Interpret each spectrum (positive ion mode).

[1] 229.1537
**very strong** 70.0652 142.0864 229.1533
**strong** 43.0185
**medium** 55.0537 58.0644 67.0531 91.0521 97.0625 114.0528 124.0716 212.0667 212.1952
Ion formula C11H21N2O3+; adduct and structure open. Likely class: Carboxylic acids and derivatives. RT = 20.7 min.
Assigned peaks: 229.1533 precursor | 142.0864 C7H12NO2+ | 70.0652 C4H8N+ | 67.0531 C5H7+ | 58.0644 C3H8N+ | 55.0537 C4H7+ | 43.0185 C2H3O+
Structure candidates for C11H20N2O3 [M]+, most likely first: Tmap, CC(C(=O)N1CCCC1C(=O)[O-])[N+](C)(C)C 0.30 | not listed 0.70

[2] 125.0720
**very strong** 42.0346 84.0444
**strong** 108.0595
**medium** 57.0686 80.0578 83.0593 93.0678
Ion formula C6H9N2O+; adduct and structure open. RT = 20.9 min.
Assigned peaks: 84.0444 C4H6NO+ | 83.0593 C4H7N2+ | 42.0346 C2H4N+

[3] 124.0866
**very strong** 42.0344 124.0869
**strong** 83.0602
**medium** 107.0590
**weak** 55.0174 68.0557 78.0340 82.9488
Ion formula C6H10N3+; adduct and structure open. RT = 20.1 min.
Assigned peaks: 124.0869 precursor | 83.0602 C4H7N2+ | 78.0340 C5H4N+ | 42.0344 C2H4N+

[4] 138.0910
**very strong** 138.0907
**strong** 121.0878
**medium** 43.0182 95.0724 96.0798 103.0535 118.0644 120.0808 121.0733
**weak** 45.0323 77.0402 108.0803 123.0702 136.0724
C8H12NO+; most likely C8H11NO as [M+H]+. No structure assigned. RT = 18.9 min.
Assigned peaks: 138.0907 precursor | 121.0878 C8H11N+• | 120.0808 C8H10N+ | 108.0803 C7H10N+ | 103.0535 C8H7+ | 96.0798 C6H10N+ | 43.0182 C2H3O+
Structure candidates for C8H11NO [M+H]+, most likely first: N,N-Dimethylaniline N-oxide, C[N+](C)([O-])c1ccccc1 0.11 | N-methyl-N-(2-methylphenyl)hydroxylamine, Cc1ccccc1N(C)O 0.04 | not listed 0.85

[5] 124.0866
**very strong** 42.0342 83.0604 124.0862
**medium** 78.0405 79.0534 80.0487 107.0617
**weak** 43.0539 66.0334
Ion formula C6H10N3+; adduct and structure open. RT = 21.1 min.
Assigned peaks: 124.0862 precursor | 83.0604 C4H7N2+ | 80.0487 C5H6N+ | 66.0334 C4H4N+ | 43.0539 C3H7+ | 42.0342 C2H4N+

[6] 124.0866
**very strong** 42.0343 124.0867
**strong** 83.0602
Ion formula C6H10N3+; adduct and structure open. RT = 19.0 min.
Assigned peaks: 124.0867 precursor | 83.0602 C4H7N2+ | 42.0343 C2H4N+

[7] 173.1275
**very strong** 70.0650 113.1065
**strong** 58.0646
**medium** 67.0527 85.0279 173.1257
C8H17N2O2+; most likely C8H16N2O2 as [M+H]+. No structure assigned. RT = 21.0 min.
Assigned peaks: 113.1065 C6H13N2+ | 85.0279 C4H5O2+ | 70.0650 C4H8N+ | 58.0646 C3H8N+
Structure candidates for C8H16N2O2 [M+H]+, most likely first: 2-(1,4-dimethylpiperazin-2-yl)acetic acid, CN1CCN(C)C(CC(=O)O)C1 0.41 | not listed 0.59

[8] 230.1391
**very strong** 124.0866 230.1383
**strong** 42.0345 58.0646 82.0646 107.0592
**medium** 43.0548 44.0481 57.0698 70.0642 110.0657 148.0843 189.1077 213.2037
Ion formula C12H16N5+; adduct and structure open. Likely class: Diazines. RT = 18.8 min.
Assigned peaks: 230.1383 precursor | 124.0866 C6H10N3+ | 107.0592 C6H7N2+ | 82.0646 C5H8N+ | 70.0642 C4H8N+ | 58.0646 C3H8N+ | 57.0698 C4H9+ | 43.0548 C3H7+ | 42.0345 C2H4N+

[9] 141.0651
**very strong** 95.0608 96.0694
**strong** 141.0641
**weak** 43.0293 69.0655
C6H9N2O2+; most likely C6H8N2O2 as [M+H]+. No structure assigned. RT = 20.8 min.
Assigned peaks: 141.0641 precursor | 95.0608 C5H7N2+
Structure candidates for C6H8N2O2 [M+H]+, most likely first: Methylimidazoleacetic acid, Cn1cnc(CC(=O)O)c1 0.14 | 5-amino-4-methylidene-2,3-dihydropyrrole-2-carboxylic acid, C=C1CC(C(=O)O)N=C1N 0.04 | not listed 0.82

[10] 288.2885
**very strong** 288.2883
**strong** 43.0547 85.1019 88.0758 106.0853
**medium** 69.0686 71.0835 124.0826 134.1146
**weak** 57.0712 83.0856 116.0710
Ion formula C17H38NO2+; adduct and structure open. RT = 19.1 min.
Assigned peaks: 288.2883 precursor | 85.1019 C6H13+ | 83.0856 C6H11+ | 43.0547 C3H7+

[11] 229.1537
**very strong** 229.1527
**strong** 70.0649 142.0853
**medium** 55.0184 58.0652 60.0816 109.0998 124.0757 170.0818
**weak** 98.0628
Ion formula C11H21N2O3+; adduct and structure open. Likely class: Carboxylic acids and derivatives. RT = 19.6 min.
Assigned peaks: 229.1527 precursor | 170.0818 C8H12NO3+ | 142.0853 C7H12NO2+ | 124.0757 C7H10NO+ | 70.0649 C4H8N+ | 60.0816 C3H10N+ | 58.0652 C3H8N+ | 55.0184 C3H3O+
Structure candidates for C11H20N2O3 [M]+, most likely first: Tmap, CC(C(=O)N1CCCC1C(=O)[O-])[N+](C)(C)C 0.30 | not listed 0.70

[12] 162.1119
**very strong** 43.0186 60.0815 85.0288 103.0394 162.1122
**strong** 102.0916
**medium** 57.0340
Ion formula C7H16NO3+; adduct and structure open. Likely class: Organonitrogen compounds. RT = 20.3 min.
Assigned peaks: 162.1122 precursor | 103.0394 C4H7O3+ | 102.0916 C5H12NO+ | 85.0288 C4H5O2+ | 60.0815 C3H10N+ | 57.0340 C3H5O+ | 43.0186 C2H3O+

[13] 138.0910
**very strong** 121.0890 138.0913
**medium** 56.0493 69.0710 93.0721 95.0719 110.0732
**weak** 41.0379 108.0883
C8H12NO+; most likely C8H11NO as [M+H]+. No structure assigned. RT = 19.4 min.
Assigned peaks: 138.0913 precursor | 121.0890 C8H11N+• | 56.0493 C3H6N+ | 41.0379 C3H5+
Structure candidates, most likely first: 2,4,6-Trimethylpyridine 1-oxide, Cc1cc(C)[n+]([O-])c(C)c1 as [M+H]+ 0.25 | 1-hydroxy-2,4,5-trimethylpyridin-1-ium, Cc1cc(C)[n+](O)cc1C as [M]+ 0.13 | 1-hydroxy-2,3,6-trimethylpyridin-1-ium, Cc1ccc(C)[n+](O)c1C as [M]+ 0.09 | 1-hydroxy-2,3,4-trimethylpyridin-1-ium, Cc1cc[n+](O)c(C)c1C as [M]+ 0.07 | 2,3,5-trimethyl-1-oxidopyridin-1-ium, Cc1cc(C)c(C)[n+]([O-])c1 as [M+H]+ 0.04 | not listed 0.42

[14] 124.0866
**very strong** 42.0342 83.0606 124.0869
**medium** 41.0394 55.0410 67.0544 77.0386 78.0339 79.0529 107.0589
Ion formula C6H10N3+; adduct and structure open. RT = 19.0 min.
Assigned peaks: 124.0869 precursor | 83.0606 C4H7N2+ | 78.0339 C5H4N+ | 67.0544 C5H7+ | 42.0342 C2H4N+ | 41.0394 C3H5+

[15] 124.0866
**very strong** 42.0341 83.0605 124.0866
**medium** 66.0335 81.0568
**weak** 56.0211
Ion formula C6H10N3+; adduct and structure open. RT = 20.6 min.
Assigned peaks: 124.0866 precursor | 83.0605 C4H7N2+ | 66.0335 C4H4N+ | 42.0341 C2H4N+

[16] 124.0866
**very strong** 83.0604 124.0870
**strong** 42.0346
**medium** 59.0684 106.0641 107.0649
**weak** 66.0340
Ion formula C6H10N3+; adduct and structure open. RT = 19.5 min.
Assigned peaks: 124.0870 precursor | 83.0604 C4H7N2+ | 66.0340 C4H4N+ | 42.0346 C2H4N+

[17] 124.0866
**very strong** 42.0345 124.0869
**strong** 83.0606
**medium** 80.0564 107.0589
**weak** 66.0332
Ion formula C6H10N3+; adduct and structure open. RT = 20.1 min.
Assigned peaks: 124.0869 precursor | 83.0606 C4H7N2+ | 66.0332 C4H4N+ | 42.0345 C2H4N+

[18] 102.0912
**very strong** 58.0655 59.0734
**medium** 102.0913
Ion formula C5H12NO+; adduct and structure open. Possibly formed in the source. RT = 20.4 min.
Assigned peaks: 102.0913 precursor | 58.0655 C3H8N+

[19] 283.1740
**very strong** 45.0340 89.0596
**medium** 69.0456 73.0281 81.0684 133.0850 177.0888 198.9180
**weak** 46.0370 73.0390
Best structure, with high confidence: Hexaethylene glycol, OCCOCCOCCOCCOCCOCCO (C12H26O7, [M+H]+). Likely class: Organooxygen compounds. RT = 19.9 min.
Assigned peaks: 133.0850 C6H13O3+ | 89.0596 C4H9O2+ | 73.0281 C3H5O2+ | 45.0340 C2H5O+
Structure candidates for C12H26O7 [M+H]+, most likely first: Hexaethylene glycol, OCCOCCOCCOCCOCCOCCO 0.94 | not listed 0.06

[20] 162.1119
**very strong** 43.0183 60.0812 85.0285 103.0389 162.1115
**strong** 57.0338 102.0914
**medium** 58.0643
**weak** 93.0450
Ion formula C7H16NO3+; adduct and structure open. Likely class: Organonitrogen compounds. RT = 20.9 min.
Assigned peaks: 162.1115 precursor | 103.0389 C4H7O3+ | 102.0914 C5H12NO+ | 85.0285 C4H5O2+ | 60.0812 C3H10N+ | 58.0643 C3H8N+ | 57.0338 C3H5O+ | 43.0183 C2H3O+

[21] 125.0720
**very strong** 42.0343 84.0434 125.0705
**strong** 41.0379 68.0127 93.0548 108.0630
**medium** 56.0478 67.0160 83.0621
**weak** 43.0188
Ion formula C6H9N2O+; adduct and structure open. RT = 18.8 min.
Assigned peaks: 125.0705 precursor | 84.0434 C4H6NO+ | 68.0127 C3H2NO+ | 42.0343 C2H4N+ | 41.0379 C3H5+

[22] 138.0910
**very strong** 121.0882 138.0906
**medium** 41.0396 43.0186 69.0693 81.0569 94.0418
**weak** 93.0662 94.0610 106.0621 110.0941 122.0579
Ion formula C8H12NO+; adduct and structure open. RT = 20.6 min.
Assigned peaks: 138.0906 precursor | 121.0882 C8H11N+• | 94.0418 C6H6O+• | 69.0693 C5H9+ | 43.0186 C2H3O+
Structure candidates, most likely first: 2,4,6-Trimethylpyridine 1-oxide, Cc1cc(C)[n+]([O-])c(C)c1 as [M+H]+ 0.17 | 1-hydroxy-3,4,5-trimethylpyridin-1-ium, Cc1c[n+](O)cc(C)c1C as [M]+ 0.09 | 1-hydroxy-2,3,4-trimethylpyridin-1-ium, Cc1cc[n+](O)c(C)c1C as [M]+ 0.09 | 1-hydroxy-2,3,6-trimethylpyridin-1-ium, Cc1ccc(C)[n+](O)c1C as [M]+ 0.08 | 2,4,5-trimethyl-1-oxidopyridin-1-ium, Cc1cc(C)[n+]([O-])cc1C as [M+H]+ 0.04 | not listed 0.53

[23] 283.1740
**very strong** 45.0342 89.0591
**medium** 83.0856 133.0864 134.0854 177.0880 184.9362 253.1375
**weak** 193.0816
Best structure, with high confidence: Hexaethylene glycol, OCCOCCOCCOCCOCCOCCO (C12H26O7, [M+H]+). Likely class: Organooxygen compounds. RT = 20.6 min.
Assigned peaks: 133.0864 C6H13O3+ | 89.0591 C4H9O2+ | 83.0856 C6H11+ | 45.0342 C2H5O+
Structure candidates for C12H26O7 [M+H]+, most likely first: Hexaethylene glycol, OCCOCCOCCOCCOCCOCCO 0.95 | not listed 0.05

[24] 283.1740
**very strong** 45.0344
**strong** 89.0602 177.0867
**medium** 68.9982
Best structure, with high confidence: Hexaethylene glycol, OCCOCCOCCOCCOCCOCCO (C12H26O7, [M+H]+). Likely class: Organooxygen compounds. RT = 20.5 min.
Assigned peaks: 89.0602 C4H9O2+ | 45.0344 C2H5O+
Structure candidates for C12H26O7 [M+H]+, most likely first: Hexaethylene glycol, OCCOCCOCCOCCOCCOCCO 0.96 | not listed 0.04

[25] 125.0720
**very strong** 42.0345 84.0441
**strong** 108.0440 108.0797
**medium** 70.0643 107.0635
Ion formula C6H9N2O+; adduct and structure open. RT = 19.3 min.
Assigned peaks: 108.0440 C6H6NO+ | 84.0441 C4H6NO+ | 70.0643 C4H8N+ | 42.0345 C2H4N+

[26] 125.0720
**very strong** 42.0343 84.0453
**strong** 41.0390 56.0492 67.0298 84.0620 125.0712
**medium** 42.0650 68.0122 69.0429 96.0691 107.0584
Ion formula C6H9N2O+; adduct and structure open. RT = 18.6 min.
Assigned peaks: 125.0712 precursor | 68.0122 C3H2NO+ | 67.0298 C3H3N2+ | 56.0492 C3H6N+ | 42.0343 C2H4N+ | 41.0390 C3H5+

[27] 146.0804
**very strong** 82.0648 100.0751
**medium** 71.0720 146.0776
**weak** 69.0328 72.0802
C6H12NO3+; most likely C6H11NO3 as [M+H]+. No structure assigned. Likely class: Carboxylic acids and derivatives. RT = 19.2 min.
Assigned peaks: 100.0751 C5H10NO+ | 82.0648 C5H8N+ | 72.0802 C4H10N+ | 69.0328 C4H5O+
Structure candidates for C6H11NO3 [M+H]+, most likely first: CN1CC(O)CC1C(=O)O 0.30 | O=C(O)C1CCC(O)CN1 0.09 | not listed 0.61

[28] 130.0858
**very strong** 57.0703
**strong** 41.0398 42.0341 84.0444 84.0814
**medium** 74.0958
C6H12NO2+; most likely C6H11NO2 as [M+H]+. No structure assigned. RT = 20.4 min.
Assigned peaks: 84.0814 C5H10N+ | 84.0444 C4H6NO+ | 74.0958 C4H12N+ | 57.0703 C4H9+ | 42.0341 C2H4N+
Structure candidates for C6H11NO2 [M+H]+, most likely first: Pipecolic acid, O=C(O)C1CCCCN1 0.21 | 2-imino-4-methylpentanoic acid, CC(C)CC(=N)C(=O)O 0.03 | not listed 0.76

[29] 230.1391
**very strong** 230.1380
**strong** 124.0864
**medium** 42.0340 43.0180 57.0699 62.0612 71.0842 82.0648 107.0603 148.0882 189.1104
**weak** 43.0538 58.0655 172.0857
Ion formula C12H16N5+; adduct and structure open. Likely class: Diazines. RT = 21.1 min.
Assigned peaks: 230.1380 precursor | 172.0857 C10H10N3+ | 124.0864 C6H10N3+ | 107.0603 C6H7N2+ | 82.0648 C5H8N+ | 58.0655 C3H8N+ | 57.0699 C4H9+ | 43.0538 C3H7+ | 42.0340 C2H4N+

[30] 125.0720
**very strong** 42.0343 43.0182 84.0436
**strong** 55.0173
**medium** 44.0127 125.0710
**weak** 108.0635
Ion formula C6H9N2O+; adduct and structure open. RT = 20.1 min.
Assigned peaks: 125.0710 precursor | 84.0436 C4H6NO+ | 55.0173 C3H3O+ | 44.0127 CH2NO+ | 43.0182 C2H3O+ | 42.0343 C2H4N+

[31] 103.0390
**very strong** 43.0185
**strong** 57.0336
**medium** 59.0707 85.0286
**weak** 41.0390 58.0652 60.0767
Ion formula C4H7O3+; adduct and structure open. Possibly formed in the source. RT = 20.4 min.
Assigned peaks: 85.0286 C4H5O2+ | 57.0336 C3H5O+ | 43.0185 C2H3O+ | 41.0390 C3H5+

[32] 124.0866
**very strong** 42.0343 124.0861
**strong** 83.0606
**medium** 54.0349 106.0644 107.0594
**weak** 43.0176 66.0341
Ion formula C6H10N3+; adduct and structure open. RT = 19.5 min.
Assigned peaks: 124.0861 precursor | 107.0594 C6H7N2+ | 83.0606 C4H7N2+ | 66.0341 C4H4N+ | 42.0343 C2H4N+

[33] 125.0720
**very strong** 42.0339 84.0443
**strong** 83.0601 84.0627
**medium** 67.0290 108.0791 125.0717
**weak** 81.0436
Ion formula C6H9N2O+; adduct and structure open. RT = 20.6 min.
Assigned peaks: 125.0717 precursor | 84.0443 C4H6NO+ | 83.0601 C4H7N2+ | 81.0436 C4H5N2+ | 67.0290 C3H3N2+ | 42.0339 C2H4N+

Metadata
Sample origin: Homo sapiens
Mass spectrometer: 6545 Q-TOF LC/MS
Dataset: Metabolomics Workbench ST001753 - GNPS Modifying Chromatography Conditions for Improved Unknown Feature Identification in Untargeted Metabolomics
